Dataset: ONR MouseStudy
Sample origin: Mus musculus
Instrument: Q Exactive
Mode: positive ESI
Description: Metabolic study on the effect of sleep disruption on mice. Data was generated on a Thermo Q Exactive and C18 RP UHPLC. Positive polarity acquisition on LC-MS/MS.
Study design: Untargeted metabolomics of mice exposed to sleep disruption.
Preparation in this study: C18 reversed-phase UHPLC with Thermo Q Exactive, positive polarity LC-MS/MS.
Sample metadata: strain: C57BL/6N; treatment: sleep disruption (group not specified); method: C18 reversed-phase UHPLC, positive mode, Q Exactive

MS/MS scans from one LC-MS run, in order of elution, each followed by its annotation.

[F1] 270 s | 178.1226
dominant [over 33%]:
178.1226 [C11H16NO+ (precursor)] 119.0491 [C8H7O+ loss of C3H9N]
intermediate [8 to 33%]:
58.0656 [C3H8N+] 91.0542 [C7H7+ loss of C4H9NO]
minor [up to 8%]:
120.0524 59.0734
Assignment: Composition C11H16NO+; not identified further. Class: Benzene and substituted derivatives. Confidence 1.00.
Candidates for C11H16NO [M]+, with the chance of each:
(3-formylphenyl)methyl-trimethylazanium, C[N+](C)(C)Cc1cccc(C=O)c1 (34%)
(2-formylphenyl)methyl-trimethylazanium, C[N+](C)(C)Cc1ccccc1C=O (27%)
trimethyl(phenacyl)azanium, C[N+](C)(C)CC(=O)c1ccccc1 (16%)
(4-formylphenyl)methyl-trimethylazanium, C[N+](C)(C)Cc1ccc(C=O)cc1 (4%)
other (19%)

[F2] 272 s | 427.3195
dominant [over 33%]:
409.3087 [C28H41O2+ loss of H2O] 95.0856 [C7H11+] 109.1011 [C8H13+] 81.0700 [C6H9+] 107.0857 [C8H11+] 161.1328 [C12H17+] 159.1170 [C12H15+] 427.3207 [C28H43O3+ (precursor)] 133.1015 [C10H13+] 147.1171 [C11H15+] 121.1014 119.0855 [C9H11+] 135.1167 [C10H15+] 173.1328 [C13H17+] 145.1012 [C11H13+] 157.1013 [C12H13+] 149.1323 [C11H17+] 213.1636 [C16H21+] 93.0699 [C7H9+] 105.0699 [C8H9+] 149.0960 [C10H13O+] 355.2623 [C24H35O2+ loss of C4H8O]
Assignment: Formula only (level 4): ion C28H43O3+; adduct uncertain.

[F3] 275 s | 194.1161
dominant [over 33%]:
194.1174 [C11H16NO2+ (precursor)] 135.0440 [C8H7O2+ loss of C3H9N]
intermediate [8 to 33%]:
58.0656 [C3H8N+]
minor [up to 8%]:
135.1169 [C10H15+ loss of CHNO2] 136.0474 109.1015 [C8H13+ loss of C3H3NO2] 95.0854 [C7H11+ loss of C4H5NO2] 151.0753 [C9H11O2+ loss of C2H5N] 89.0596 107.0854 [C8H11+ loss of C3H5NO2] 133.1010 [C10H13+ loss of CH3NO2] 81.0699 [C6H9+] 93.0698 107.0491 138.0662 175.1485 136.0868 177.0541 123.1167
Assignment: Composition C11H16NO2+; not identified further. Confidence 1.00.
Candidates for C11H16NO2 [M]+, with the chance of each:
(4-carboxyphenyl)methyl-trimethylazanium, C[N+](C)(C)Cc1ccc(C(=O)O)cc1 (30%)
other (70%)

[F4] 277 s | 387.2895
dominant [over 33%]:
369.2790 [C25H37O2+ loss of H2O] 159.1170 [C12H15+] 161.1326 [C12H17+] 370.2824 147.1169 [C11H15+]
intermediate [8 to 33%]:
115.0753 [C6H11O2+] 337.2523 [C24H33O+ loss of CH6O2] 81.0701 [C6H9+] 133.1011 [C10H13+] 173.1325 [C13H17+] 135.1168 [C10H15+] 213.1638 [C16H21+] 95.0855 [C7H11+] 109.1011 [C8H13+] 145.1013 [C11H13+] 387.2905 [C25H39O3+ (precursor)] 119.0855 [C9H11+] 107.0855 [C8H11+] 121.1011 149.1324 [C11H17+] 105.0699 [C8H9+] 199.1483 [C15H19+]
Assignment: Composition C25H39O3+; not identified further. Confidence 1.00.

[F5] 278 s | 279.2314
dominant [over 33%]:
81.0701 [C6H9+] 95.0855 [C7H11+] 67.0546 [C5H7+] 109.1012 [C8H13+] 279.2314 [C18H31O2+ (precursor)]
intermediate [8 to 33%]:
121.1012 123.1168 [C9H15+] 261.2210 [C18H29O+ loss of H2O] 135.1168 [C10H15+] 93.0699 [C7H9+] 69.0703 [C5H9+] 107.0855 [C8H11+] 83.0856 [C6H11+] 161.1326 [C12H17+] 147.1168 [C11H15+] 133.1013 [C10H13+] 79.0545 [C6H7+] 137.1325 [C10H17+] 119.0856 [C9H11+] 55.0547 [C4H7+] 97.1012 [C7H13+] 243.2106 [C18H27+ loss of 2 H2O]
Assignment: Composition C18H31O2+; not identified further. Confidence 1.00.

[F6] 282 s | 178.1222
dominant [over 33%]:
178.1226 [C11H16NO+ (precursor)] 119.0492 [C8H7O+ loss of C3H9N]
intermediate [8 to 33%]:
58.0656 [C3H8N+] 91.0542 [C7H7+ loss of C4H9NO]
minor [up to 8%]:
120.0525 59.0734 95.0857
Assignment: Composition C11H16NO+; not identified further. Confidence 1.00.
Candidates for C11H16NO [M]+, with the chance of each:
(3-formylphenyl)methyl-trimethylazanium, C[N+](C)(C)Cc1cccc(C=O)c1 (34%)
(2-formylphenyl)methyl-trimethylazanium, C[N+](C)(C)Cc1ccccc1C=O (27%)
trimethyl(phenacyl)azanium, C[N+](C)(C)CC(=O)c1ccccc1 (16%)
(4-formylphenyl)methyl-trimethylazanium, C[N+](C)(C)Cc1ccc(C=O)cc1 (4%)
other (19%)

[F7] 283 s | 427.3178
dominant [over 33%]:
95.0855 [C7H11+] 109.1013 [C8H13+] 81.0701 [C6H9+] 175.1479 [C13H19+] 149.0963 [C10H13O+] 107.0856 [C8H11+] 163.1480 [C12H19+] 161.1329 [C12H17+] 177.1640 [C13H21+] 189.1638 [C14H21+] 119.0856 [C9H11+] 135.1167 [C10H15+] 121.1012 159.1169 [C12H15+] 133.1013 [C10H13+] 173.1329 [C13H17+] 427.3196 [C28H43O3+ (precursor)] 187.1481 [C14H19+]
intermediate [8 to 33%]:
147.1172 [C11H15+] 285.2425 [C17H33O3+] 149.1324 [C11H17+] 145.1013 [C11H13+]
Assignment: Composition C28H43O3+; not identified further. Confidence 0.99.

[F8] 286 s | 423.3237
dominant [over 33%]:
95.0856 [C7H11+] 119.0856 [C9H11+] 109.1012 [C8H13+] 81.0701 [C6H9+] 161.1324 [C12H17+] 145.1014 [C11H13+] 147.1167 [C11H15+] 133.1013 [C10H13+] 187.1480 [C14H19+] 159.1168 [C12H15+] 107.0855 [C8H11+] 185.1328 [C14H17+] 175.1485 [C13H19+] 173.1323 [C13H17+] 121.1011 105.0699 [C8H9+] 405.3149 [C29H41O+ loss of H2O] 423.3248 [C29H43O2+ (precursor)] 135.1168 [C10H15+] 189.1641 [C14H21+] 201.1634 [C15H21+] 203.1797 [C15H23+]
Assignment: Composition C29H43O2+; not identified further. Confidence 1.00.

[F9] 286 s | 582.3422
dominant [over 33%]:
146.0601 [C9H8NO+] 192.0655 [C10H10NO3+] 174.0550 [C10H8NO2+]
intermediate [8 to 33%]:
147.0635 193.0689
minor [up to 8%]:
175.0583 355.2625
Assignment: Composition C34H48NO7+; not identified further. Class: Steroids and steroid derivatives. Confidence 0.98.

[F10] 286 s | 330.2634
dominant [over 33%]:
81.0701 [C6H9+] 277.2158 [C18H29O2+ loss of 2 H2O + NH3] 67.0546 [C5H7+] 109.1011 [C8H13+] 189.1121 [C9H17O4+] 125.0961 [C8H13O+] 191.1065 93.0699 [C7H9+] 173.1177 [C9H17O3+] 95.0855 [C7H11+] 97.1012 [C7H13+] 69.0702 [C5H9+] 71.0859 [C5H11+] 107.0855 [C8H11+] 83.0857 [C6H11+] 99.0805 [C6H11O+] 295.2253 [C18H31O3+ loss of H2O + NH3] 119.0856 [C9H11+] 155.1064 [C9H15O2+] 121.1012 55.0547 [C4H7+]
intermediate [8 to 33%]:
79.0544 [C6H7+]
Assignment: C18H36NO4+; most likely C18H32O4 as [M+NH4]+. No structure assigned. Confidence 0.97.

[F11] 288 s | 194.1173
dominant [over 33%]:
194.1174 [C11H16NO2+ (precursor)] 135.0440 [C8H7O2+ loss of C3H9N]
intermediate [8 to 33%]:
58.0656 [C3H8N+]
minor [up to 8%]:
81.0701 [C6H9+] 136.0475 135.1171 [C10H15+ loss of CHNO2] 93.0696 [C7H9+] 67.0546 [C5H7+] 79.0543 [C6H7+] 95.0855 [C7H11+ loss of C4H5NO2] 89.0597 59.0496 [C3H7O+] 136.0867 107.0489 [C7H7O+ loss of C4H9NO] 107.0855 [C8H11+ loss of C3H5NO2] 149.1324 138.0655 159.1170 111.0801 177.0548 91.0543 133.1009
Assignment: Composition C11H16NO2+; not identified further. Confidence 1.00.
Candidates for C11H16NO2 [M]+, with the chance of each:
(4-carboxyphenyl)methyl-trimethylazanium, C[N+](C)(C)Cc1ccc(C(=O)O)cc1 (15%)
other (85%)

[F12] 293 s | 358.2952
dominant [over 33%]:
85.0285 [C4H5O2+] 135.1168 [C10H15+] 95.0855 [C7H11+] 161.1325 [C12H17+] 81.0700 [C6H9+]
intermediate [8 to 33%]:
147.1167 [C11H15+] 121.1012 109.1012 [C8H13+] 107.0855 [C8H11+] 215.1796 175.1481 [C13H19+] 201.1637 133.1011 [C10H13+] 149.1326 [C11H17+] 119.0855 [C9H11+] 93.0699 [C7H9+] 83.0856 [C6H11+] 189.1637 [C14H21+] 275.2001 195.1379 [C12H19O2+] 163.1483 [C12H19+] 247.1691
Assignment: acylcarnitine; CAR 13:0; C20H39NO4; [M+H]+. The spectrum gives chain length, not branching or attachment site.

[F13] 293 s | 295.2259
dominant [over 33%]:
277.2158 [C18H29O2+ loss of H2O] 81.0701 [C6H9+] 67.0546 [C5H7+] 93.0699 [C7H9+] 95.0855 [C7H11+] 71.0859 [C5H11+] 107.0855 [C8H11+] 99.0804 [C6H11O+] 109.1012 [C8H13+] 125.0961 [C8H13O+] 97.1012 [C7H13+] 79.0544 [C6H7+] 83.0856 [C6H11+] 121.1012 135.1167 [C10H15+] 151.1118 [C10H15O+] 133.1012 [C10H13+] 69.0702 [C5H9+]
intermediate [8 to 33%]:
295.2259 [C18H31O3+ (precursor)] 55.0547 [C4H7+] 119.0856 [C9H11+] 105.0699 [C8H9+]
Assignment: Composition C18H31O3+; not identified further. Confidence 1.00.

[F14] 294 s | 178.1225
dominant [over 33%]:
178.1226 [C11H16NO+ (precursor)] 119.0491 [C8H7O+ loss of C3H9N]
intermediate [8 to 33%]:
58.0656 [C3H8N+] 91.0542 [C7H7+ loss of C4H9NO]
minor [up to 8%]:
120.0525 59.0733 95.0853
Assignment: Composition C11H16NO+; not identified further. Class: Benzene and substituted derivatives. Confidence 1.00.
Candidates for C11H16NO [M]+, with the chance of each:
(3-formylphenyl)methyl-trimethylazanium, C[N+](C)(C)Cc1cccc(C=O)c1 (34%)
(2-formylphenyl)methyl-trimethylazanium, C[N+](C)(C)Cc1ccccc1C=O (27%)
trimethyl(phenacyl)azanium, C[N+](C)(C)CC(=O)c1ccccc1 (16%)
(4-formylphenyl)methyl-trimethylazanium, C[N+](C)(C)Cc1ccc(C=O)cc1 (4%)
other (19%)

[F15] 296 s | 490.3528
dominant [over 33%]:
177.1637 [C13H21+] 409.3100 [C28H41O2+ loss of CH7NO3]
intermediate [8 to 33%]:
357.2789 [C24H37O2+] 427.3210 [C28H43O3+ loss of CH5NO2] 95.0855 [C7H11+] 149.1326 [C11H17+] 189.1637 [C14H21+] 455.3154 [C29H43O4+ loss of H2O + NH3] 121.1011 175.1481 [C13H19+] 109.1012 [C8H13+] 107.0856 [C8H11+] 193.1586 [C13H21O+] 135.1167 [C10H15+] 473.3256 [C29H45O5+ loss of NH3] 203.1795 [C15H23+] 173.1323 [C13H17+] 161.1326 [C12H17+] 410.3139 133.1012 [C10H13+] 81.0700 [C6H9+] 147.1168 [C11H15+]
Assignment: Composition C29H48NO5+; not identified further. Confidence 1.00.

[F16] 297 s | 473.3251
dominant [over 33%]:
177.1637 [C13H21+] 409.3101 [C28H41O2+ loss of CH2O2 + H2O] 121.1011 189.1636 [C14H21+] 95.0855 [C7H11+] 149.1325 [C11H17+] 193.1586 [C13H21O+] 175.1481 [C13H19+]
intermediate [8 to 33%]:
173.1324 [C13H17+] 187.1481 [C14H19+] 410.3134 391.2997 [C28H39O+ loss of CH6O4] 427.3206 [C28H43O3+ loss of CH2O2] 203.1794 [C15H23+] 107.0855 [C8H11+] 109.1012 [C8H13+] 161.1326 [C12H17+] 381.3155 [C27H41O+ loss of C2H4O4] 119.0855 [C9H11+] 133.1011 [C10H13+] 135.1167 [C10H15+] 80.9480
Assignment: C29H45O5+; most likely C29H44O5 as [M+H]+. No structure assigned. Class: Prenol lipids. Confidence 0.97.

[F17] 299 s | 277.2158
dominant [over 33%]:
277.2154 [C18H29O2+ (precursor)] 121.1011 225.1324 135.1167 [C10H15+] 93.0699 [C7H9+] 81.0700 [C6H9+] 107.0855 [C8H11+] 95.0855 [C7H11+] 137.0599 [C8H9O2+]
intermediate [8 to 33%]:
234.1373 67.0545 [C5H7+] 79.0544 [C6H7+] 109.1011 [C8H13+] 149.1324 [C11H17+] 216.1282 147.1170 [C11H15+] 133.1010 [C10H13+] 83.0856 [C6H11+] 161.1327 [C12H17+] 233.1296 237.1426 105.0697 [C8H9+]
Assignment: Composition C18H29O2+; not identified further. Confidence 1.00.

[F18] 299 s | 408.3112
dominant [over 33%]:
355.2630 [C24H35O2+ loss of 2 H2O + NH3] 337.2520 [C24H33O+ loss of H9NO3] 373.2736 [C24H37O3+ loss of H2O + NH3]
intermediate [8 to 33%]:
84.0808 356.2663 338.2554 374.2768 319.2415 [C24H31+ loss of H11NO4]
minor [up to 8%]:
213.1636 [C16H21+] 408.3097 [C24H42NO4+ (precursor)] 159.1167 [C12H15+] 81.0699 [C6H9+] 95.0854 [C7H11+] 121.1010 107.0854 [C8H11+] 109.1011 [C8H13+] 133.1009 [C10H13+] 243.2102 [C18H27+] 147.1165 [C11H15+] 227.1795 135.1165 [C10H15+] 161.1323 [C12H17+]
Assignment: Composition C24H42NO4+; not identified further. Confidence 1.00.

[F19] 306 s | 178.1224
dominant [over 33%]:
178.1226 [C11H16NO+ (precursor)] 119.0492 [C8H7O+ loss of C3H9N]
intermediate [8 to 33%]:
58.0656 [C3H8N+] 91.0542 [C7H7+ loss of C4H9NO]
minor [up to 8%]:
120.0525 59.0734 95.0853
Assignment: Composition C11H16NO+; not identified further. Confidence 1.00.
Candidates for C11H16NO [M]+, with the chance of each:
(3-formylphenyl)methyl-trimethylazanium, C[N+](C)(C)Cc1cccc(C=O)c1 (34%)
(2-formylphenyl)methyl-trimethylazanium, C[N+](C)(C)Cc1ccccc1C=O (27%)
trimethyl(phenacyl)azanium, C[N+](C)(C)CC(=O)c1ccccc1 (16%)
(4-formylphenyl)methyl-trimethylazanium, C[N+](C)(C)Cc1ccc(C=O)cc1 (4%)
other (19%)

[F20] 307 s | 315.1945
dominant [over 33%]:
187.1116 [C13H15O+] 315.1943 [C20H27O3+ (precursor)]
intermediate [8 to 33%]:
76.0395 188.1149
minor [up to 8%]:
199.1116 [C14H15O+] 269.1897 [C19H25O+ loss of CH2O2] 213.1275 [C15H17O+] 227.1432 [C16H19O+ loss of C4H8O2] 95.0854 [C7H11+] 81.0700 [C6H9+] 282.1478 147.0804 121.1010 69.0702 83.0857 107.0855 145.0647 57.0705 298.2372 135.1167 171.0804 109.1010
Assignment: Composition C20H27O3+; not identified further. Class: Prenol lipids. Confidence 1.00.

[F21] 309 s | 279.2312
dominant [over 33%]:
95.0855 [C7H11+] 81.0700 [C6H9+] 67.0545 [C5H7+] 109.1012 [C8H13+] 279.2312 [C18H31O2+ (precursor)]
intermediate [8 to 33%]:
123.1167 [C9H15+] 121.1011 261.2208 [C18H29O+ loss of H2O] 135.1167 [C10H15+] 93.0699 [C7H9+] 107.0855 [C8H11+] 69.0702 [C5H9+] 83.0856 [C6H11+] 137.1324 [C10H17+] 147.1168 [C11H15+] 79.0544 [C6H7+] 133.1011 [C10H13+] 161.1324 [C12H17+] 97.1012 [C7H13+] 243.2105 [C18H27+ loss of 2 H2O]
minor [up to 8%]:
149.1324 [C11H17+] 119.0854 [C9H11+]
Assignment: Composition C18H31O2+; not identified further. Class: Fatty Acyls. May be an in-source fragment. Confidence 1.00.
